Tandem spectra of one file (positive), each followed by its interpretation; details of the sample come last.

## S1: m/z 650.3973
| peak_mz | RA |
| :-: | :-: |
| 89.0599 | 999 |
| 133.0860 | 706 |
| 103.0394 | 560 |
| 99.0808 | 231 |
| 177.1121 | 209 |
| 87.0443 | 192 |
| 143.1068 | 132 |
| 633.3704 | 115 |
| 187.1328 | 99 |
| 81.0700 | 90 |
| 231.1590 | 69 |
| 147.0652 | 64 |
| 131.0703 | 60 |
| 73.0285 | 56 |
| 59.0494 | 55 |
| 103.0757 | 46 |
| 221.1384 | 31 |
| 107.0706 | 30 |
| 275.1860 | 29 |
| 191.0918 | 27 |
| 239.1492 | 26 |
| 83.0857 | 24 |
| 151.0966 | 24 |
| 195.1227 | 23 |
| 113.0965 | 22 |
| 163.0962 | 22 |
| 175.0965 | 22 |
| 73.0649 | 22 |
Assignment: C28H60NO15+; most likely C28H56O15 as [M+NH4]+. No structure assigned. Retention time: 4.2 min.
Peak assignments: 59.0494 = C3H7O+; 73.0285 = C3H5O2+; 81.0700 = C6H9+; 87.0443 = C4H7O2+; 89.0599 = C4H9O2+; 99.0808 = C6H11O+; 103.0394 = C4H7O3+; 103.0757 = C5H11O2+; 131.0703 = C6H11O3+; 133.0860 = C6H13O3+; 143.1068 = C8H15O2+; 147.0652 = C6H11O4+; 177.1121 = C8H17O4+; 187.1328 = C10H19O3+; 231.1590 = C12H23O4+; 633.3704 = C28H57O15+ (loss of NH3)

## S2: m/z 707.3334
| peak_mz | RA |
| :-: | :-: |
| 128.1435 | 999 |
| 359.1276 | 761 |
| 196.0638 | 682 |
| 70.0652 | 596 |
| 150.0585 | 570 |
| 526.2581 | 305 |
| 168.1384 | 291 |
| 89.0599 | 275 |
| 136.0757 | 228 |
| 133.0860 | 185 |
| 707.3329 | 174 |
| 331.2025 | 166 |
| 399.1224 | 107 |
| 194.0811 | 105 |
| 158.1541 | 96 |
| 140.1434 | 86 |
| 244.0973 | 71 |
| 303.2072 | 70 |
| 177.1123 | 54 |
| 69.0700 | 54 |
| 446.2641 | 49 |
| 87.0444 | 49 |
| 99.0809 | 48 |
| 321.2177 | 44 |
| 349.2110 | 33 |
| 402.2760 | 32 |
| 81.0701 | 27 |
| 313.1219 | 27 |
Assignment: C34H51N4O10S+; most likely C34H50N4O10S as [M+H]+. No structure assigned. Class: Peptidomimetics. Retention time: 4.2 min.
Peak assignments: 69.0700 = C5H9+; 70.0652 = C4H8N+; 87.0444 = C4H7O2+; 99.0809 = C6H11O+; 128.1435 = C8H18N+; 136.0757 = C8H10NO+; 140.1434 = C9H18N+; 150.0585 = C5H12NO2S+; 158.1541 = C9H20NO+; 168.1384 = C10H18NO+; 194.0811 = C10H12NO3+; 196.0638 = C6H14NO4S+; 303.2072 = C18H27N2O2+; 321.2177 = C18H29N2O3+; 331.2025 = C19H27N2O3+; 399.1224 = C17H23N2O7S+; 707.3329 = C34H51N4O10S+ precursor
Structure candidates for C34H50N4O10S [M+H]+, most likely first: CCCCCCCC(N)C(O)C(=O)NC(Cc1ccc(O)cc1)C(=O)N(C)C(CCS(C)(=O)=O)C(=O)NC(Cc1ccc(O)cc1)C(=O)O (in silico): 0.21; other: 0.79

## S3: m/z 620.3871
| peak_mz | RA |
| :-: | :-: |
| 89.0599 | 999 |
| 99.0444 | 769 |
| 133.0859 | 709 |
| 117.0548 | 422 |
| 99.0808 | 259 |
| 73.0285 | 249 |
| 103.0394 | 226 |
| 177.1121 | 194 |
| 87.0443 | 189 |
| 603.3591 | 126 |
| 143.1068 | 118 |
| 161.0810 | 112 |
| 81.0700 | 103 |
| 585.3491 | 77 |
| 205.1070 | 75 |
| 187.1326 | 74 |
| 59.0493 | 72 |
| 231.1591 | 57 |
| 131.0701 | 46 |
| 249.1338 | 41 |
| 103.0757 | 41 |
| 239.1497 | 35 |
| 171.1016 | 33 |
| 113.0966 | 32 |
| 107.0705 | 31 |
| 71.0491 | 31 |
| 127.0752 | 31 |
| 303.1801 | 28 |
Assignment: C27H58NO14+; most likely C27H54O14 as [M+NH4]+. No structure assigned. Retention time: 4.2 min.
Peak assignments: 59.0493 = C3H7O+; 73.0285 = C3H5O2+; 81.0700 = C6H9+; 87.0443 = C4H7O2+; 89.0599 = C4H9O2+; 99.0444 = C5H7O2+; 99.0808 = C6H11O+; 103.0394 = C4H7O3+; 103.0757 = C5H11O2+; 117.0548 = C5H9O3+; 131.0701 = C6H11O3+; 133.0859 = C6H13O3+; 143.1068 = C8H15O2+; 161.0810 = C7H13O4+; 177.1121 = C8H17O4+; 187.1326 = C10H19O3+; 205.1070 = C9H17O5+; 231.1591 = C12H23O4+; 249.1338 = C11H21O6+; 585.3491 = C27H53O13+ (loss of H2O + NH3); 603.3591 = C27H55O14+ (loss of NH3)

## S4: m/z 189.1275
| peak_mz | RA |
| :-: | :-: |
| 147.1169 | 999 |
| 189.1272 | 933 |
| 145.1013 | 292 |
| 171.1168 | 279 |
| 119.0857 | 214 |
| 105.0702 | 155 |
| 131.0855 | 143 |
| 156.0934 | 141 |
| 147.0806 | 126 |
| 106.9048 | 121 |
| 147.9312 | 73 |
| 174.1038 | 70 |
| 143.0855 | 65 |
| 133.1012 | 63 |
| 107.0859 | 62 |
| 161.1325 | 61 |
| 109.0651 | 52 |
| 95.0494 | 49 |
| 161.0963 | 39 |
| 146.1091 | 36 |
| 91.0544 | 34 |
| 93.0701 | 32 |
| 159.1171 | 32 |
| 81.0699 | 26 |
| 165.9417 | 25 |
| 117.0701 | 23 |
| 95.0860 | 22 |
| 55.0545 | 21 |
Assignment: Composition C13H17O+; not identified further. Retention time: 4.2 min.
Peak assignments: 95.0494 = C6H7O+ (loss of C7H10); 105.0702 = C8H9+ (loss of C5H8O); 107.0859 = C8H11+ (loss of C5H6O); 109.0651 = C7H9O+ (loss of C6H8); 119.0857 = C9H11+ (loss of C4H6O); 131.0855 = C10H11+ (loss of C3H6O); 133.1012 = C10H13+ (loss of C3H4O); 143.0855 = C11H11+ (loss of C2H6O); 145.1013 = C11H13+ (loss of C2H4O); 147.0806 = C10H11O+ (loss of C3H6); 147.1169 = C11H15+ (loss of C2H2O); 156.0934 = C12H12+•; 161.1325 = C12H17+ (loss of CO); 171.1168 = C13H15+ (loss of H2O); 189.1272 = C13H17O+ precursor

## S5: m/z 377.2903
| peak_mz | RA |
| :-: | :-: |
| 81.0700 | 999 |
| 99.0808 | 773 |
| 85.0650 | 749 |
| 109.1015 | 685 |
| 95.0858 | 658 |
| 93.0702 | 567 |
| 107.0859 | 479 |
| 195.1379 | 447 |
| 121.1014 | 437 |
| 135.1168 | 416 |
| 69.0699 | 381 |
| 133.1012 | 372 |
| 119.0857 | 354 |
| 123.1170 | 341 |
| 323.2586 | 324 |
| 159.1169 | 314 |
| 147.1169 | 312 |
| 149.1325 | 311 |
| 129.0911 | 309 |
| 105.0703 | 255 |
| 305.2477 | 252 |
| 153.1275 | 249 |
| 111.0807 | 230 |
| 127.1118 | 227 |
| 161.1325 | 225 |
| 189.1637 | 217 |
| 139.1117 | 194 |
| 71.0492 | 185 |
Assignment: Best ion formula, uncertain: C20H41O6+. Retention time: 4.3 min.
Peak assignments: 69.0699 = C5H9+; 71.0492 = C4H7O+; 81.0700 = C6H9+; 85.0650 = C5H9O+; 93.0702 = C7H9+; 95.0858 = C7H11+; 99.0808 = C6H11O+; 105.0703 = C8H9+; 107.0859 = C8H11+; 109.1015 = C8H13+; 111.0807 = C7H11O+; 119.0857 = C9H11+; 121.1014 = C9H13+; 123.1170 = C9H15+; 127.1118 = C8H15O+; 129.0911 = C7H13O2+; 133.1012 = C10H13+; 135.1168 = C10H15+; 139.1117 = C9H15O+; 147.1169 = C11H15+; 149.1325 = C11H17+; 153.1275 = C10H17O+; 159.1169 = C12H15+; 161.1325 = C12H17+; 189.1637 = C14H21+; 195.1379 = C12H19O2+; 305.2477 = C20H33O2+ (loss of H8O4); 323.2586 = C20H35O3+ (loss of 3 H2O)

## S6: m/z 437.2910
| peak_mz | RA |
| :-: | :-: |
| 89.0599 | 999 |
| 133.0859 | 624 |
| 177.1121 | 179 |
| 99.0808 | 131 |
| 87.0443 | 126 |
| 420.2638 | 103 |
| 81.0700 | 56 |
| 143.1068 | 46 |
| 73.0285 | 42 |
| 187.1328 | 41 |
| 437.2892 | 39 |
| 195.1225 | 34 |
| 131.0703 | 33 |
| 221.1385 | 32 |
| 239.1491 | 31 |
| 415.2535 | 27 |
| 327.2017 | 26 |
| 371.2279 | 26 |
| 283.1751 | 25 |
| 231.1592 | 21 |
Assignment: Precursor ion composition C25H41O6+; no structure assigned. Retention time: 4.3 min.
Peak assignments: 73.0285 = C3H5O2+; 81.0700 = C6H9+; 87.0443 = C4H7O2+; 99.0808 = C6H11O+; 143.1068 = C8H15O2+; 187.1328 = C10H19O3+; 437.2892 = C25H41O6+ precursor

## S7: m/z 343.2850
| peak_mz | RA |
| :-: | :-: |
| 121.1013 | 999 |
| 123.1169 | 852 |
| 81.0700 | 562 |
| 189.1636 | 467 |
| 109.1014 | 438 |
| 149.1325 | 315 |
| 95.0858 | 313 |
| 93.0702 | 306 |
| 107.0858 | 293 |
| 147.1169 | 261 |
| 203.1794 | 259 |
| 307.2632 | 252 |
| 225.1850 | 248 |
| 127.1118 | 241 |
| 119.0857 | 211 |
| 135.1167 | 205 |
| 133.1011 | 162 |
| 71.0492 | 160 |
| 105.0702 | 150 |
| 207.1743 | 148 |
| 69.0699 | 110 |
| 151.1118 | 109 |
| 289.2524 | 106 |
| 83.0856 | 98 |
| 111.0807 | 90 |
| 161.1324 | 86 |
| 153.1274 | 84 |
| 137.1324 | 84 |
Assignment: C20H39O4+; most likely C20H38O4 as [M+H]+. No structure assigned. Retention time: 4.3 min.
Peak assignments: 69.0699 = C5H9+; 71.0492 = C4H7O+; 81.0700 = C6H9+; 83.0856 = C6H11+; 93.0702 = C7H9+; 95.0858 = C7H11+; 105.0702 = C8H9+; 107.0858 = C8H11+; 109.1014 = C8H13+; 111.0807 = C7H11O+; 119.0857 = C9H11+; 121.1013 = C9H13+; 123.1169 = C9H15+; 127.1118 = C8H15O+; 133.1011 = C10H13+; 135.1167 = C10H15+; 137.1324 = C10H17+; 147.1169 = C11H15+; 149.1325 = C11H17+; 151.1118 = C10H15O+; 153.1274 = C10H17O+; 161.1324 = C12H17+; 225.1850 = C14H25O2+; 289.2524 = C20H33O+ (loss of 3 H2O); 307.2632 = C20H35O2+ (loss of 2 H2O)

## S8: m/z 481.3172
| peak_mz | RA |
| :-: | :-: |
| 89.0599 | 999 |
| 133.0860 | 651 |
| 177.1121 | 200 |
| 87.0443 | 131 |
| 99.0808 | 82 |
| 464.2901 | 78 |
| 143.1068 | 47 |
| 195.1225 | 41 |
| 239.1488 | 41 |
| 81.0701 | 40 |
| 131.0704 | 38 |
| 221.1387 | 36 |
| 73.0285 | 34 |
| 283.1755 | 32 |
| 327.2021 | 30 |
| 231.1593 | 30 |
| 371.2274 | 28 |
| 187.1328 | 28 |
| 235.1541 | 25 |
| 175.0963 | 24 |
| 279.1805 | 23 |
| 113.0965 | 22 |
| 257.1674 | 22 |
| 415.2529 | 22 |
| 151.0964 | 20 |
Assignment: Formula only (level 4): ion C27H45O7+; adduct uncertain. Retention time: 4.4 min.
Peak assignments: 81.0701 = C6H9+; 87.0443 = C4H7O2+; 99.0808 = C6H11O+; 143.1068 = C8H15O2+; 195.1225 = C8H19O5+; 239.1488 = C10H23O6+

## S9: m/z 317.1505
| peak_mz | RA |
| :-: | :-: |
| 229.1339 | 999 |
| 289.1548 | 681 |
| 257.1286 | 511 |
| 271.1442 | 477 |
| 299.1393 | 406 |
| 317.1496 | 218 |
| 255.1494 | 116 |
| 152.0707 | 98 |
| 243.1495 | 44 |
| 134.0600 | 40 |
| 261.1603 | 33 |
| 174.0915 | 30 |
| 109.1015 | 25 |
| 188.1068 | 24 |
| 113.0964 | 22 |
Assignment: C17H21N2O4+; most likely C17H20N2O4 as [M+H]+. No structure assigned. Class: Tetrapyrroles and derivatives. Retention time: 4.5 min.
Peak assignments: 134.0600 = C8H8NO+; 152.0707 = C8H10NO2+; 229.1339 = C14H17N2O+ (loss of C3H4O3); 243.1495 = C15H19N2O+ (loss of C2H2O3); 255.1494 = C16H19N2O+ (loss of CH2O3); 257.1286 = C15H17N2O2+ (loss of C2H4O2); 271.1442 = C16H19N2O2+ (loss of CH2O2); 289.1548 = C16H21N2O3+ (loss of CO); 299.1393 = C17H19N2O3+ (loss of H2O); 317.1496 = C17H21N2O4+ precursor
Structure candidates for C17H20N2O4 [M+H]+, most likely first: CCC1=C(C)C(=O)NC1=Cc1[nH]c(C=O)c(CCC(=O)O)c1C (in silico): 0.11; CCC1=C(C)C(=Cc2[nH]c(C=O)c(CCC(=O)O)c2C)NC1=O (in silico): 0.05; other: 0.84

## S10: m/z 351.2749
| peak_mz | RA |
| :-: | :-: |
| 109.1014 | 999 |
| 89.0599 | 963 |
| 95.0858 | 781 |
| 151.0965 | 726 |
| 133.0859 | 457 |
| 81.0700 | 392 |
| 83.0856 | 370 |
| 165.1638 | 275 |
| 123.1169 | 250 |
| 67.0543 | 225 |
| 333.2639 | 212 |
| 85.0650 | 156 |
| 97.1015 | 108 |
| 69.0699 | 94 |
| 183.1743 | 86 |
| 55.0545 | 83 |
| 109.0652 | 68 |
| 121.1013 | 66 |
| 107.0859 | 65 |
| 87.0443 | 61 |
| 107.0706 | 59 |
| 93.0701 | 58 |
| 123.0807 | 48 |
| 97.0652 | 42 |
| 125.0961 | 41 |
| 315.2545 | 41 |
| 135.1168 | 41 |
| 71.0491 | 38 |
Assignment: Best ion formula, uncertain: C18H39O6+. This ion alone may not settle the call. Retention time: 4.5 min.
Peak assignments: 55.0545 = C4H7+; 67.0543 = C5H7+; 69.0699 = C5H9+; 81.0700 = C6H9+; 83.0856 = C6H11+; 85.0650 = C5H9O+; 87.0443 = C4H7O2+; 89.0599 = C4H9O2+; 93.0701 = C7H9+; 95.0858 = C7H11+; 97.0652 = C6H9O+; 97.1015 = C7H13+; 107.0706 = C4H11O3+; 107.0859 = C8H11+; 109.0652 = C7H9O+; 109.1014 = C8H13+; 121.1013 = C9H13+; 123.0807 = C8H11O+; 123.1169 = C9H15+; 125.0961 = C8H13O+; 133.0859 = C6H13O3+; 135.1168 = C10H15+; 151.0965 = C6H15O4+; 165.1638 = C12H21+; 183.1743 = C12H23O+; 333.2639 = C18H37O5+ (loss of H2O)

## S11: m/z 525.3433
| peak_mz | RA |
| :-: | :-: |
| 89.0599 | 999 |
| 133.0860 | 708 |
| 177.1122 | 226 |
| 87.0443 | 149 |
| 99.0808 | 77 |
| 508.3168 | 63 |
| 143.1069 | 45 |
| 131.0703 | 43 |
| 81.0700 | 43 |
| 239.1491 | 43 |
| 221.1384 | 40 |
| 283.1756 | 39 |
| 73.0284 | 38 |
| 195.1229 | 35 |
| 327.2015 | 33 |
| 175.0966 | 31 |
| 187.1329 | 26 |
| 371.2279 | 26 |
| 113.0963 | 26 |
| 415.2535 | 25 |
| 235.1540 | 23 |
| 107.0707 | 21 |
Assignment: The ion is best explained as C29H49O8+. Retention time: 4.5 min.
Peak assignments: 81.0700 = C6H9+; 87.0443 = C4H7O2+; 99.0808 = C6H11O+; 131.0703 = C6H11O3+; 143.1069 = C8H15O2+; 239.1491 = C10H23O6+

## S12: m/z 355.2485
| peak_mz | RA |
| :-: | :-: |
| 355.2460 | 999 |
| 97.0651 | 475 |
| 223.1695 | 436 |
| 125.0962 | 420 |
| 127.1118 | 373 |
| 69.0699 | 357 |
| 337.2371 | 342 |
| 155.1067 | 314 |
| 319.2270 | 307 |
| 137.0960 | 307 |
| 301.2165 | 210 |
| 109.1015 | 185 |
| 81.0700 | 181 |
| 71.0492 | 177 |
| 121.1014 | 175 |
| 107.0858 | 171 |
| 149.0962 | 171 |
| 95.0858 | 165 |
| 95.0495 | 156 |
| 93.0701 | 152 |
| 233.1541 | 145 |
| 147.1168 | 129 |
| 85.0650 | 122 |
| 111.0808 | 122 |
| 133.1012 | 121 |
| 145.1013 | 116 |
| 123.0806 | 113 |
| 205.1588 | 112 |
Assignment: No confident match or formula. Retention time: 4.5 min.

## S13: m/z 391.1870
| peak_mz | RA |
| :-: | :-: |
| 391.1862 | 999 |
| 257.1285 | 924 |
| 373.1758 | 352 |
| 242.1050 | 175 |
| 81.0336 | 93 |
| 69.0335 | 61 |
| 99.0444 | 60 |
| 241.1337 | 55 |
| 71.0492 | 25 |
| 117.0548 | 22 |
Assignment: C20H27N2O6+; most likely C20H26N2O6 as [M+H]+. No structure assigned. Retention time: 4.5 min.
Peak assignments: 69.0335 = C4H5O+; 81.0336 = C5H5O+; 99.0444 = C5H7O2+; 241.1337 = C15H17N2O+; 242.1050 = C14H14N2O2+•; 257.1285 = C15H17N2O2+; 373.1758 = C20H25N2O5+ (loss of H2O); 391.1862 = C20H27N2O6+ precursor

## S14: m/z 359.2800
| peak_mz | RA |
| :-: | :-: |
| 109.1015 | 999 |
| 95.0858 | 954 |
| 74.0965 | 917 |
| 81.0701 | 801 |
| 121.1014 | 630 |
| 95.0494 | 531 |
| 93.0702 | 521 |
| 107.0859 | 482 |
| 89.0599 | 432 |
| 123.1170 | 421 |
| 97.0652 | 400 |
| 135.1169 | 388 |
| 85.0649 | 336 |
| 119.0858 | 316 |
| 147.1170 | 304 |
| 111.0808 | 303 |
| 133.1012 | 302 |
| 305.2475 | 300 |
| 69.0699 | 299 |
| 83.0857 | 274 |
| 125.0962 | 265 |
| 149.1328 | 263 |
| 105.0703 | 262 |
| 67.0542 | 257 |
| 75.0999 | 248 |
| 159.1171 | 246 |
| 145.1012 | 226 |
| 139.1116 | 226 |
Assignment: Composition C20H39O5+; not identified further. Retention time: 4.6 min.
Peak assignments: 67.0542 = C5H7+; 69.0699 = C5H9+; 81.0701 = C6H9+; 83.0857 = C6H11+; 85.0649 = C5H9O+; 93.0702 = C7H9+; 95.0494 = C6H7O+; 95.0858 = C7H11+; 97.0652 = C6H9O+; 105.0703 = C8H9+; 107.0859 = C8H11+; 109.1015 = C8H13+; 111.0808 = C7H11O+; 119.0858 = C9H11+; 121.1014 = C9H13+; 123.1170 = C9H15+; 125.0962 = C8H13O+; 133.1012 = C10H13+; 135.1169 = C10H15+; 139.1116 = C9H15O+; 145.1012 = C11H13+; 147.1170 = C11H15+; 149.1328 = C11H17+; 159.1171 = C12H15+; 305.2475 = C20H33O2+ (loss of 3 H2O)

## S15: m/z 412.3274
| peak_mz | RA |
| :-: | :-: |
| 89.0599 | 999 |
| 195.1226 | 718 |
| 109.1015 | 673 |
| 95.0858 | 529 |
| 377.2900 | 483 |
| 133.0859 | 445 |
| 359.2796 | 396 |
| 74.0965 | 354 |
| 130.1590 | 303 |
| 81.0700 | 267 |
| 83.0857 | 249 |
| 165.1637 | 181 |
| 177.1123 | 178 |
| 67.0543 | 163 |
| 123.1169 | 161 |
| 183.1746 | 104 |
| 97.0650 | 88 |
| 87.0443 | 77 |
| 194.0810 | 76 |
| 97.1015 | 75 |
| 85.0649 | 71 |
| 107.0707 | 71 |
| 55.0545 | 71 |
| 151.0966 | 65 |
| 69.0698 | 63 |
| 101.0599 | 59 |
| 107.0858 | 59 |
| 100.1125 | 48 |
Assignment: Composition C20H46NO7+; not identified further. Retention time: 4.6 min.
Peak assignments: 55.0545 = C4H7+; 67.0543 = C5H7+; 69.0698 = C5H9+; 81.0700 = C6H9+; 83.0857 = C6H11+; 85.0649 = C5H9O+; 87.0443 = C4H7O2+; 89.0599 = C4H9O2+; 95.0858 = C7H11+; 97.0650 = C6H9O+; 97.1015 = C7H13+; 101.0599 = C5H9O2+; 107.0707 = C4H11O3+; 107.0858 = C8H11+; 109.1015 = C8H13+; 123.1169 = C9H15+; 133.0859 = C6H13O3+; 151.0966 = C6H15O4+; 165.1637 = C12H21+; 177.1123 = C8H17O4+; 183.1746 = C12H23O+; 195.1226 = C8H19O5+; 359.2796 = C20H39O5+ (loss of 2 H2O + NH3); 377.2900 = C20H41O6+ (loss of H2O + NH3)

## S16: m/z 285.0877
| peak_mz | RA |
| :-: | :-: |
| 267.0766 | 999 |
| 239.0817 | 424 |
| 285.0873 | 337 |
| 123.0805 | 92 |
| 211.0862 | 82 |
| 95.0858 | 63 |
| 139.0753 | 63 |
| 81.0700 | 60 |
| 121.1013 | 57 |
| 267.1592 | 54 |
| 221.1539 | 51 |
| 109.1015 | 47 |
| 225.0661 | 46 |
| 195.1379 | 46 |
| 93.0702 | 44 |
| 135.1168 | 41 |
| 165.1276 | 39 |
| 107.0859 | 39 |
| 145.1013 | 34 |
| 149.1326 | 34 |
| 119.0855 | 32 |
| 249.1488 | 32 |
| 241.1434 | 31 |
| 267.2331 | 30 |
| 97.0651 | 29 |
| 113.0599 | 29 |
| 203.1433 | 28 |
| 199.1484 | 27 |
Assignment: C15H13N2O4+; most likely C15H12N2O4 as [M+H]+. No structure assigned. Retention time: 4.6 min.
Peak assignments: 93.0702 = C7H9+; 211.0862 = C13H11N2O+ (loss of C2H2O3); 225.0661 = C13H9N2O2+ (loss of C2H4O2); 239.0817 = C14H11N2O2+ (loss of CH2O2); 267.0766 = C15H11N2O3+ (loss of H2O); 285.0873 = C15H13N2O4+ precursor

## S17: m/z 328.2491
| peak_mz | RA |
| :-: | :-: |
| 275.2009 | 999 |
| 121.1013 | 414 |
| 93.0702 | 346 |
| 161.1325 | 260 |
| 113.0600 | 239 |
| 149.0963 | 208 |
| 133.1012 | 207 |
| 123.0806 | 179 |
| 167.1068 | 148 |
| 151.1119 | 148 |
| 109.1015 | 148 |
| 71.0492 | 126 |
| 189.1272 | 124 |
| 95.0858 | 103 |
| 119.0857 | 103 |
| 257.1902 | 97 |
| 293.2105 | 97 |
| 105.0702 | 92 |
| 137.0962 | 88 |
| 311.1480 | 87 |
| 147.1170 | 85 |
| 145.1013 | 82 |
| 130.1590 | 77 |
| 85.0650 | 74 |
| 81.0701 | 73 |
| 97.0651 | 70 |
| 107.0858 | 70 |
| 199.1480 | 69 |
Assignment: Best ion formula, uncertain: C18H34NO4+. Retention time: 4.6 min.
Peak assignments: 71.0492 = C4H7O+; 81.0701 = C6H9+; 85.0650 = C5H9O+; 93.0702 = C7H9+; 95.0858 = C7H11+; 97.0651 = C6H9O+; 105.0702 = C8H9+; 107.0858 = C8H11+; 109.1015 = C8H13+; 113.0600 = C6H9O2+; 119.0857 = C9H11+; 121.1013 = C9H13+; 123.0806 = C8H11O+; 133.1012 = C10H13+; 137.0962 = C9H13O+; 145.1013 = C11H13+; 147.1170 = C11H15+; 149.0963 = C10H13O+; 151.1119 = C10H15O+; 161.1325 = C12H17+; 167.1068 = C10H15O2+; 199.1480 = C15H19+; 257.1902 = C18H25O+ (loss of H9NO3); 275.2009 = C18H27O2+ (loss of 2 H2O + NH3); 293.2105 = C18H29O3+ (loss of H2O + NH3)

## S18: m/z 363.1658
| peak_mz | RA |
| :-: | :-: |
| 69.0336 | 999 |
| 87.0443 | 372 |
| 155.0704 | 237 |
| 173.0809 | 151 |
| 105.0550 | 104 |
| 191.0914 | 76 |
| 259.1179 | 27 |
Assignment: Composition C16H27O9+; not identified further. Class: Carboxylic acids and derivatives. Retention time: 4.6 min.
Peak assignments: 69.0336 = C4H5O+; 87.0443 = C4H7O2+; 105.0550 = C4H9O3+; 155.0704 = C8H11O3+; 173.0809 = C8H13O4+; 191.0914 = C8H15O5+

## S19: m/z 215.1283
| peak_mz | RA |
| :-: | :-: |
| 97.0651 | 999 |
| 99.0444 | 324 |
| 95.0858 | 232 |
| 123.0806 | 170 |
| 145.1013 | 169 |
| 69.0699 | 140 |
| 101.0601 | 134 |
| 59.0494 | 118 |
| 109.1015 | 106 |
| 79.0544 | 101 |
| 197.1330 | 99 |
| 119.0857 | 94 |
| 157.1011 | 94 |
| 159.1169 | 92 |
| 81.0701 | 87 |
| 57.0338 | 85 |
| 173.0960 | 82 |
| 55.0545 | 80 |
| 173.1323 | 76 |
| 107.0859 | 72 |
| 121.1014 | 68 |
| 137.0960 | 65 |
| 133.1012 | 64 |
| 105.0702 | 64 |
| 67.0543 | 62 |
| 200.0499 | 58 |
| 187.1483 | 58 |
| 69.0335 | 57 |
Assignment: Composition C11H19O4+; not identified further. Retention time: 4.7 min.
Peak assignments: 55.0545 = C4H7+; 57.0338 = C3H5O+; 59.0494 = C3H7O+; 67.0543 = C5H7+; 69.0335 = C4H5O+; 69.0699 = C5H9+; 79.0544 = C6H7+; 81.0701 = C6H9+; 95.0858 = C7H11+; 97.0651 = C6H9O+; 99.0444 = C5H7O2+; 101.0601 = C5H9O2+; 105.0702 = C8H9+; 107.0859 = C8H11+; 109.1015 = C8H13+; 119.0857 = C9H11+ (loss of C2H8O4); 121.1014 = C9H13+ (loss of C2H6O4); 123.0806 = C8H11O+ (loss of C3H8O3); 133.1012 = C10H13+ (loss of CH6O4); 137.0960 = C9H13O+ (loss of C2H6O3)

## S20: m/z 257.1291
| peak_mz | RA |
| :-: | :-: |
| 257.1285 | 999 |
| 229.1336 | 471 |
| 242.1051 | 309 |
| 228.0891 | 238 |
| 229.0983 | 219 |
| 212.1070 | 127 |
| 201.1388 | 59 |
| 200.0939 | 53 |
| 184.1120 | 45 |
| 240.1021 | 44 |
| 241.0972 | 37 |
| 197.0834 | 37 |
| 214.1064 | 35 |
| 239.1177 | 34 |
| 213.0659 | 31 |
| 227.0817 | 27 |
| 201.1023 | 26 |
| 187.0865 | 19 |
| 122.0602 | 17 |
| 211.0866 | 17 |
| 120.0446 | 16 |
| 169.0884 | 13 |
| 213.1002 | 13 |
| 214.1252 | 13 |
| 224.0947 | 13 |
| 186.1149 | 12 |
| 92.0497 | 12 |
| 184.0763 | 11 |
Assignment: Composition C15H17N2O2+; not identified further. Retention time: 4.8 min.
Peak assignments: 184.1120 = C13H14N+ (loss of C2H3NO2); 187.0865 = C11H11N2O+ (loss of C4H6O); 200.0939 = C12H12N2O+•; 201.1023 = C12H13N2O+ (loss of C3H4O); 201.1388 = C13H17N2+ (loss of C2O2); 212.1070 = C14H14NO+ (loss of CH3NO); 213.0659 = C12H9N2O2+ (loss of C3H8); 227.0817 = C13H11N2O2+ (loss of C2H6); 228.0891 = C13H12N2O2+•; 229.0983 = C13H13N2O2+ (loss of C2H4); 229.1336 = C14H17N2O+ (loss of CO); 239.1177 = C15H15N2O+ (loss of H2O); 240.1021 = C15H14NO2+ (loss of NH3); 241.0972 = C14H13N2O2+ (loss of CH4); 242.1051 = C14H14N2O2+•; 257.1285 = C15H17N2O2+ precursor

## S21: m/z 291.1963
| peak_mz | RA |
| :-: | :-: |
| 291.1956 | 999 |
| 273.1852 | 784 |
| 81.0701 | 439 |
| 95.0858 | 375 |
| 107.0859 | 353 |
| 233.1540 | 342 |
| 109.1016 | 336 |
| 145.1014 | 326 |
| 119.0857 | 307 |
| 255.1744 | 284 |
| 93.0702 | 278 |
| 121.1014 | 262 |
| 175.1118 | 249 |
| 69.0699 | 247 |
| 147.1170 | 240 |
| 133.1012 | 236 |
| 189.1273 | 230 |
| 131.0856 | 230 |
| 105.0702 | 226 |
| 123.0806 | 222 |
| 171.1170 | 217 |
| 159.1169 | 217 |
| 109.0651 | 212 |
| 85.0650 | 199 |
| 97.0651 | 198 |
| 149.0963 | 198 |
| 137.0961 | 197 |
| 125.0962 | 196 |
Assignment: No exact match. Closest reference: Medrysone, CC(=O)C1CCC2C3CC(C)C4=CC(=O)CCC4(C)C3C(O)CC12C ([M+H]+ 345.2424), shifted by -54.0470 (-C4H6). Ion C18H27O3+, neutral C18H26O3. The formula is firmer than the structure. Retention time: 4.8 min.
Peak assignments: 69.0699 = C5H9+; 81.0701 = C6H9+; 85.0650 = C5H9O+; 93.0702 = C7H9+; 95.0858 = C7H11+; 97.0651 = C6H9O+; 105.0702 = C8H9+; 107.0859 = C8H11+; 109.0651 = C7H9O+; 109.1016 = C8H13+; 119.0857 = C9H11+; 121.1014 = C9H13+; 123.0806 = C8H11O+; 131.0856 = C10H11+; 133.1012 = C10H13+; 137.0961 = C9H13O+; 145.1014 = C11H13+; 147.1170 = C11H15+; 149.0963 = C10H13O+; 159.1169 = C12H15+; 171.1170 = C13H15+; 175.1118 = C12H15O+; 189.1273 = C13H17O+; 255.1744 = C18H23O+ (loss of 2 H2O); 273.1852 = C18H25O2+ (loss of H2O); 291.1956 = C18H27O3+ precursor

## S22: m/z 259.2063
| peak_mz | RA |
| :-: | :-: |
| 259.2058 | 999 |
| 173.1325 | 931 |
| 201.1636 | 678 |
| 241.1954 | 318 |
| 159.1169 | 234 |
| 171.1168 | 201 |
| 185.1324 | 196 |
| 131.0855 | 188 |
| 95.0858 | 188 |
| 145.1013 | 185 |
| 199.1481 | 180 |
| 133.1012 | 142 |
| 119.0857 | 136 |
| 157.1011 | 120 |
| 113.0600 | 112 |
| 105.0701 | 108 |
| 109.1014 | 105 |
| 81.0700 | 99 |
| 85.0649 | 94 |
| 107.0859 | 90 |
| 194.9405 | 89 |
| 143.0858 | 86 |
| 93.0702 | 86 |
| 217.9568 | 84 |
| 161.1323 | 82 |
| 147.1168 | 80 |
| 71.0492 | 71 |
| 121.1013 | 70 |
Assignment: Composition C18H27O+; not identified further. Retention time: 4.9 min.
Peak assignments: 71.0492 = C4H7O+; 81.0700 = C6H9+; 85.0649 = C5H9O+; 93.0702 = C7H9+; 95.0858 = C7H11+; 105.0701 = C8H9+; 107.0859 = C8H11+; 109.1014 = C8H13+; 119.0857 = C9H11+; 121.1013 = C9H13+; 131.0855 = C10H11+; 133.1012 = C10H13+; 143.0858 = C11H11+; 145.1013 = C11H13+; 147.1168 = C11H15+; 157.1011 = C12H13+; 159.1169 = C12H15+; 161.1323 = C12H17+ (loss of C6H10O); 171.1168 = C13H15+ (loss of C5H12O); 173.1325 = C13H17+ (loss of C5H10O); 185.1324 = C14H17+ (loss of C4H10O); 199.1481 = C15H19+ (loss of C3H8O); 201.1636 = C15H21+ (loss of C3H6O); 241.1954 = C18H25+ (loss of H2O); 259.2058 = C18H27O+ precursor

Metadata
Source given for the study: Cyanobacteria
Acquired on: Q Exactive
Preparation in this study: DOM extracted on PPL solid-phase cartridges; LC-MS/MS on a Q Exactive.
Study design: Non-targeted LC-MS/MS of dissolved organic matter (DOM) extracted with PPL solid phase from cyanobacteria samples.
Extract: PPL solid phase extraction
Material: dissolved organic matter PPL extract
Title: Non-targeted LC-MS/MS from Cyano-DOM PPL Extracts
